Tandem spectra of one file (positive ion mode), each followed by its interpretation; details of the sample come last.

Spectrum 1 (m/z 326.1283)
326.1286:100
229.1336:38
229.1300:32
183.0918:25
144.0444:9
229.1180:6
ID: No annotation. Collision energy 30.

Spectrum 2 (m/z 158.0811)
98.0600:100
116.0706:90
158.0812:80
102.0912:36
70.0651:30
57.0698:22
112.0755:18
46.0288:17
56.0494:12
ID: Fragments: 116.0706 C5H10NO2+, 102.0912 C5H12NO+, 98.0600 C5H8NO+. Composition C7H12NO3+; not identified further. Collision energy 30.

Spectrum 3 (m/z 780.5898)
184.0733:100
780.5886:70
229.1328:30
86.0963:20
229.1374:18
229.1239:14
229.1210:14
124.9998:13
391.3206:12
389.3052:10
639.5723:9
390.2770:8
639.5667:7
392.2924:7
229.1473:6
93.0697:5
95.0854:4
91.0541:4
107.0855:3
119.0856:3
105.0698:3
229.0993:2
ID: Main product ions: 391.3206 C25H43O3+, 184.0733 C5H15NO4P+, 124.9998 C2H6O4P+, 86.0963 C5H12N+. Composition C45H83NO7P+; not identified further. Collision energy 30.

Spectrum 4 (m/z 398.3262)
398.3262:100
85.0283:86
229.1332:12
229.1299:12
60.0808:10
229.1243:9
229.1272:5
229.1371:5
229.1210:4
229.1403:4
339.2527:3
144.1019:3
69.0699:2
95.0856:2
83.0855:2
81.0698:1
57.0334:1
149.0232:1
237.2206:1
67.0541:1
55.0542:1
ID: Assigned ions: 85.0283 C4H5O2+, 60.0808 C3H10N+. Level 3: CAR 16:1 | C23H43NO4 | [M+H]+. Double-bond position and branching are not determined. Collision energy 30.

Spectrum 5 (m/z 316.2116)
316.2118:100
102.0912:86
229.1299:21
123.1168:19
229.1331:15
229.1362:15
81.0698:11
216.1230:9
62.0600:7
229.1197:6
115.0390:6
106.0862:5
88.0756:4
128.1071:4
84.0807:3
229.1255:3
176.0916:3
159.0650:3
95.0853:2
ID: Peaks explained: 123.1168 C9H15+, 102.0912 C5H12NO+, 81.0698 C6H9+. Likely formula C16H29NO5 ([M+H]+, ion C16H30NO5+). Collision energy 30.
Chance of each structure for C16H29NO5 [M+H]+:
COC(=O)CCC(=O)OCCN1C(C)(C)CC(O)CC1(C)C, p=10%
CC1(C)CC(OC(=O)CCCC(=O)O)CC(C)(C)N1CCO (in silico), p=4%
COC(=O)CCC(=O)OC1CC(C)(C)N(CCO)C(C)(C)C1 (in silico), p=4%
not listed, p=82%

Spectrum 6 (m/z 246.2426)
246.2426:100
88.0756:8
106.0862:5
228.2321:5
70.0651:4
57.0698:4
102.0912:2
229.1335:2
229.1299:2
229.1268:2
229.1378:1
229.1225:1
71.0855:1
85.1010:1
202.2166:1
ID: Fragment formulas: 228.2321 C14H30NO+, 71.0855 C5H11+, 57.0698 C4H9+. Composition C14H32NO2+; not identified further. Collision energy 30.

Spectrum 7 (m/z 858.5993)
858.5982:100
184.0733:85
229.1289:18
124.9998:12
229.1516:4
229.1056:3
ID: PC 42:8, C50H84NO8P, [M+H]+; phosphatidylcholine by its class-specific fragments. Sum composition; the individual chains are not resolved. Collision energy 30.

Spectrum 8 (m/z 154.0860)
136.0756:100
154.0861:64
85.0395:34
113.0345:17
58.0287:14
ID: Likely formula C8H11NO2 ([M+H]+, ion C8H12NO2+). Collision energy 30.
Chance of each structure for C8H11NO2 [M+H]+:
4-Deoxypyridoxine, Cc1ncc(CO)c(C)c1O, p=41%
5-amino-2-methyl-2-prop-2-enylfuran-3-one, C=CCC1(C)OC(N)=CC1=O, p=3%
not listed, p=56%

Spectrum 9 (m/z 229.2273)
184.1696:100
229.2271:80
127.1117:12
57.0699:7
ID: Main product ions: 184.1696 C11H22NO+, 127.1117 C8H15O+, 57.0699 C4H9+. Likely formula C13H28N2O ([M+H]+, ion C13H29N2O+). Collision energy 30.
Chance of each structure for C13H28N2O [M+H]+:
N-[3-(dimethylamino)propyl]octanamide, CCCCCCCC(=O)NCCCN(C)C, p=40%
N-[2-(dimethylamino)ethyl]-N-methyloctanamide, CCCCCCCC(=O)N(C)CCN(C)C, p=5%
N-[2-(dimethylamino)ethyl]nonanamide, CCCCCCCCC(=O)NCCN(C)C, p=5%
not listed, p=50%

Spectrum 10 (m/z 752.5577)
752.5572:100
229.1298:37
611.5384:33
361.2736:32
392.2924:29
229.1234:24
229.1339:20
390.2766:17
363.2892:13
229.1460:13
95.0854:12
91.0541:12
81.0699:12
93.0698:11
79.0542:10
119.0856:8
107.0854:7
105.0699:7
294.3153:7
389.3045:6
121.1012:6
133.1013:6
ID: Composition C43H79NO7P+; not identified further. Class: Glycerophospholipids. Collision energy 30.

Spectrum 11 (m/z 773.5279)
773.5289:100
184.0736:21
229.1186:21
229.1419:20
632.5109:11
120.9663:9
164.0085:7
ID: Not annotated. Collision energy 30.

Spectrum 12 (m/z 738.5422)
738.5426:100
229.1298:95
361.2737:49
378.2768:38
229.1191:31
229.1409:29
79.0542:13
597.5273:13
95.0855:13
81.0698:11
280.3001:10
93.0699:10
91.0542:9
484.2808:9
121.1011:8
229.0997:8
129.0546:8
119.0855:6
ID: Fragments: 378.2768 C19H41NO4P+, 361.2737 C23H37O3+, 280.3001 C19H38N+, 95.0855 C7H11+, 81.0698 C6H9+, 79.0542 C6H7+. Likely formula C42H76NO7P ([M+H]+, ion C42H77NO7P+). Collision energy 30.

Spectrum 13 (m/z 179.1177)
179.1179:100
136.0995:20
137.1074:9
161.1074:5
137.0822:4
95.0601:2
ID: Composition C10H15N2O+; not identified further. Collision energy 30.

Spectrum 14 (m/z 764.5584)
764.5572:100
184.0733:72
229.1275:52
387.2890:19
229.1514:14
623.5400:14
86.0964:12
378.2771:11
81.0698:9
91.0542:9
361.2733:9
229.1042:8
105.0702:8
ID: Composition C44H79NO7P+; not identified further. Class: Glycerophospholipids. Collision energy 30.

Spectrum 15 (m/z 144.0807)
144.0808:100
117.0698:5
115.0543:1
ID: Composition C10H10N+; not identified further. Collision energy 30.

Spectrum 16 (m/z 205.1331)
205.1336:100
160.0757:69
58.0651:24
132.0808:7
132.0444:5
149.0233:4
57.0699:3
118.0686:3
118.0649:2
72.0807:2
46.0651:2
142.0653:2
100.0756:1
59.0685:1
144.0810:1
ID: Likely formula C12H16N2O ([M+H]+, ion C12H17N2O+). Collision energy 30.
Chance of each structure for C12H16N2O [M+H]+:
Psilocin, CN(C)CCc1c[nH]c2cccc(O)c12, p=10%
CN(C)CCC1C(=O)Nc2ccccc21 (in silico), p=4%
Bufotenine, CN(C)CCc1c[nH]c2ccc(O)cc12, p=4%
not listed, p=82%

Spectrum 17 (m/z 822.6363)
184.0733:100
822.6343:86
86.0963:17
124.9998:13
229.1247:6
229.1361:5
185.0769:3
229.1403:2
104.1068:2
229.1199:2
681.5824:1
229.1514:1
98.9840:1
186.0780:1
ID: ether phosphatidylcholine; PC O-40:5; C48H88NO7P; [M+H]+. Collision energy 30.

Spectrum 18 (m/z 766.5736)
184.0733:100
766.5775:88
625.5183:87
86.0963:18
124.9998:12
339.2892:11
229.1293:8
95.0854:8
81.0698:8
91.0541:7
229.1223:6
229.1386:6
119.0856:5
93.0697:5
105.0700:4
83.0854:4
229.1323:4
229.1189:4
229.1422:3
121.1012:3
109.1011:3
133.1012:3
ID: Fragment formulas: 625.5183 C41H69O4+, 184.0733 C5H15NO4P+, 86.0963 C5H12N+. Level 3: PC O-36:5 | C44H80NO7P | [M+H]+. Collision energy 30.

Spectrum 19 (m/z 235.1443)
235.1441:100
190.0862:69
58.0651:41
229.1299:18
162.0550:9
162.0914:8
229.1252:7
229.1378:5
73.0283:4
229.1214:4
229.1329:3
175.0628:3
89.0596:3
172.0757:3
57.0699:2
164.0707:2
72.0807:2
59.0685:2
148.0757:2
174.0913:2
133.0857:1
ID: Fragments: 190.0862 C11H12NO2+, 172.0757 C11H10NO+, 164.0707 C9H10NO2+, 162.0914 C10H12NO+, 162.0550 C9H8NO2+, 58.0651 C3H8N+. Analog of Bufotenine (CN(C)CCc1c[nH]c2ccc(O)cc12); mass difference +30.0106, +CH2O. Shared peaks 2, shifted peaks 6. Likely C13H18N2O2, observed as [M+H]+. The formula is firmer than the structure. Collision energy 30.

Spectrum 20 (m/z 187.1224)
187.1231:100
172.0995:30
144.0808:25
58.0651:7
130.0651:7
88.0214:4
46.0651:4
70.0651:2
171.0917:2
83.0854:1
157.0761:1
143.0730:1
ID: Composition C12H15N2+; not identified further. Collision energy 30.
Chance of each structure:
2-(1H-indol-3-yl)-N,N-dimethylethenamine, CN(C)C=Cc1c[nH]c2ccccc12 as [M+H]+, p=24%
2-(dimethylamino)-1-(1H-indol-3-yl)ethanol, CN(C)CC(O)c1c[nH]c2ccccc12 as [M+H-H2O]+, p=4%
2-(1H-indol-2-yl)-N,N-dimethylethenamine, CN(C)C=Cc1cc2ccccc2[nH]1 as [M+H]+, p=3%
not listed, p=69%
